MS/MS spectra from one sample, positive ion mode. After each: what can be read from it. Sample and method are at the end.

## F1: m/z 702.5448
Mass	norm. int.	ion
561.5272	11	C37H69O3+
366.2652	6
364.2615	25
340.2937	23
339.2878	100	C21H39O3+
313.2779	8
279.2674	7	C19H35O+
266.2861	7
265.2546	8
247.2447	8
185.0765	8
184.0725	69
146.9872	10
128.1360	6
123.1120	8
121.1070	7
111.0846	6
87.0444	6	C4H7O2+
What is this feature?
Composition C39H77NO7P+; not identified further. Class: Glycerophospholipids. Confidence 1.00. Observed at 6.9 min.

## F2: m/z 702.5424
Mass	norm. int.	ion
702.5372	27
700.5299	15
561.5253	18	C37H69O3+
560.5137	14	C33H71NO3P+
428.7462	16
365.2626	28
364.2610	30
340.2917	47
339.2926	91	C24H37N+•
338.2737	24
337.2775	15	C24H35N+•
313.2729	24	C19H37O3+
260.7073	15
246.9347	15
241.2418	15
207.1689	15
184.0742	100
126.1638	16
Identity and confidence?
Tentative composition C39H77NO7P+. Confidence 0.82. Observed at 11.2 min.

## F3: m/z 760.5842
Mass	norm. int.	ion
696.0870	10
665.6404	9
637.2339	13
615.8827	9
594.5995	8
568.1949	8
426.2905	8
339.8133	9
339.2895	8	C21H39O3+
247.9155	8
239.2453	11
203.1731	9
185.0749	14
184.0724	100
160.1286	9
143.8872	9
139.0591	9	C4H11O5+
129.1007	11
What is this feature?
[M+H]+ of PC 34:1, C42H82NO8P (rule-based lipid annotation). Observed at 13.4 min.

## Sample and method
Source: Homo sapiens
Mass spectrometer: maXis
Preparation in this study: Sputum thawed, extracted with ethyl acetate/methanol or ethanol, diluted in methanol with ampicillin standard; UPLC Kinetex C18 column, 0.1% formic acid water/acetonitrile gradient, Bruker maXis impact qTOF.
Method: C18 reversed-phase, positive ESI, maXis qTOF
Material: sputum
Data set: Cross Sectional CF Sputum Samples
Repository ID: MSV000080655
